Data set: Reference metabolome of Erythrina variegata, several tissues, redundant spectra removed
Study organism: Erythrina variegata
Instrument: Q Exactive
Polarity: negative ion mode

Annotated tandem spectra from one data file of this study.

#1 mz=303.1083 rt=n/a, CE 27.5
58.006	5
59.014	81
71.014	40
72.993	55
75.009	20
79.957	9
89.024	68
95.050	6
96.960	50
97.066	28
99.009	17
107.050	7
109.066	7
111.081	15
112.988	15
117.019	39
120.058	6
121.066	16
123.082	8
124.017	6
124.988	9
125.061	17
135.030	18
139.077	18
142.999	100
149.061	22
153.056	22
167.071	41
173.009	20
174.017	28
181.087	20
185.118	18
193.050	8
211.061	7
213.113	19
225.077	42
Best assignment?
Ion formula C13H19O8-; adduct and structure open.

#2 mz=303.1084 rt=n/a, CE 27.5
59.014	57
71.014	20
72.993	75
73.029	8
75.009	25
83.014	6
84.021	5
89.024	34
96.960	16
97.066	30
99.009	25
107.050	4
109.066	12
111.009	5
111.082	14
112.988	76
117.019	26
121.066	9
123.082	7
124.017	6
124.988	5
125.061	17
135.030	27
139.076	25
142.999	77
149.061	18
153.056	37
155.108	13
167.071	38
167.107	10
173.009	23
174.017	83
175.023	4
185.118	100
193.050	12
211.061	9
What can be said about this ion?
Ion formula C13H19O8-; adduct and structure open.

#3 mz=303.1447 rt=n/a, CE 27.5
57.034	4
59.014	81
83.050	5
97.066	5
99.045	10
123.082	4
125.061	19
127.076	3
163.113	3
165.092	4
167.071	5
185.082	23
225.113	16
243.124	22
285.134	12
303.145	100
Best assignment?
Ion formula C14H23O7-; adduct and structure open.

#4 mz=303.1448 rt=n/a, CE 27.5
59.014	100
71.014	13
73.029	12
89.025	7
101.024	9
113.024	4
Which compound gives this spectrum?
C14H23O7-; most likely C14H24O7 as [M-H]-. No structure assigned. Class: Fatty Acyls.
Candidates for C14H24O7 [M-H]-, with the chance of each: CCC=CCCOC1OC(COC(C)=O)C(O)C(O)C1O (in silico) 0.15; none of these 0.85

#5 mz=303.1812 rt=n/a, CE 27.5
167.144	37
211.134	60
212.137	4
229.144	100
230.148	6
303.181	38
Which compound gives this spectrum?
Fragments: 229.144 C12H21O4-, 211.134 C12H19O3-, 167.144 C11H19O-. Ion formula C15H27O6-; adduct and structure open.

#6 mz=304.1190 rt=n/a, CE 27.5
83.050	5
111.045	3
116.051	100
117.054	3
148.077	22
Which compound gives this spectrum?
Assigned ions: 148.077 C9H10NO-, 116.051 C8H6N-. Tentative composition C16H18NO5-.

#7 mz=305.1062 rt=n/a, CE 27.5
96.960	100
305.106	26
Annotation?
C13H21O6S-; most likely C13H22O6S as [M-H]-. No structure assigned.

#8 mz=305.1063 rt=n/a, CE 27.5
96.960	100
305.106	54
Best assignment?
C13H21O6S-; most likely C13H22O6S as [M-H]-. No structure assigned.

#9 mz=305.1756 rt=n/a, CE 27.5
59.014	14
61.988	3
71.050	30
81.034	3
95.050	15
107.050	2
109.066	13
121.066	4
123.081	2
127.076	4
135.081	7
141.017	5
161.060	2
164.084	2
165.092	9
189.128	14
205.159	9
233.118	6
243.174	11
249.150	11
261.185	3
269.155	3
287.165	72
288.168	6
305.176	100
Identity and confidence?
C18H25O4-; most likely C18H26O4 as [M-H]-. No structure assigned.
Candidates for C18H26O4 [M-H]-, with the chance of each: CCC(O)C=CC1C(=O)C=CC1CC=CCCCCC(=O)O 0.09; CCC(=O)C=CC1=C(CCCCCCCC(=O)O)C(=O)CC1 (in silico) 0.05; none of these 0.86

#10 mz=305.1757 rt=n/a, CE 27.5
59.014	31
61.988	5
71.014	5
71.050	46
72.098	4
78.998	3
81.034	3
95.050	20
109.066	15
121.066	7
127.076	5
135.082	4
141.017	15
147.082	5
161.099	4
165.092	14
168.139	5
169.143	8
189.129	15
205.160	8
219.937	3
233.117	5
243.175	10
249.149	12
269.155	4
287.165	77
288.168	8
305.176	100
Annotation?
C18H25O4-; most likely C18H26O4 as [M-H]-. No structure assigned.
Candidates for C18H26O4 [M-H]-, with the chance of each: CCC(O)C=CC1C(=O)C=CC1CC=CCCCCC(=O)O 0.09; CCC(=O)C=CC1=C(CCCCCCCC(=O)O)C(=O)CC1 (in silico) 0.05; none of these 0.86

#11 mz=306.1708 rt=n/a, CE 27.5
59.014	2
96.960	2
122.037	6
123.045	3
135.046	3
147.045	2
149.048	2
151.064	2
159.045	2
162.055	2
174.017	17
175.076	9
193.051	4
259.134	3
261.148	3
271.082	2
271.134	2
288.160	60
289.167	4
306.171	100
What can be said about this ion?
C17H24NO4-; most likely C17H25NO4 as [M-H]-. No structure assigned.
Candidates for C17H25NO4 [M-H]-, with the chance of each: O=C(O)CCCCCCCC1NCCc2cc(O)c(O)cc21 0.44; NCC1OC(C2CCCOCCC2)Cc2c1ccc(O)c2O 0.06; CCC1CC(C2Cc3c(ccc(O)c3O)C(CN)O2)CCO1 0.03; NCC1OC(C2CCCC(CO)C2)Cc2c1ccc(O)c2O 0.03; none of these 0.44

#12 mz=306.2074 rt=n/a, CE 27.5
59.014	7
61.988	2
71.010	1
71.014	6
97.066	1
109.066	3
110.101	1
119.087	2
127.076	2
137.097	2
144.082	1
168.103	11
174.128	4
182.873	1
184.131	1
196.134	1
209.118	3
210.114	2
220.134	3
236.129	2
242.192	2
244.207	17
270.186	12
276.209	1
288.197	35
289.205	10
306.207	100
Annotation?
C18H28NO3-; most likely C18H29NO3 as [M-H]-. No structure assigned.
Candidates for C18H29NO3 [M-H]-, with the chance of each: CCC=CCC=CC=CC(CCCCCCCC(=O)O)N=O (in silico) 0.07; 10-nitrooctadeca-9,12,15-trienal, CCC=CCC=CCC(=CCCCCCCCC=O)[N+](=O)[O-] 0.05; 9-nitrooctadeca-9,12,15-trienal, CCC=CCC=CCC=C(CCCCCCCC=O)[N+](=O)[O-] 0.04; none of these 0.84
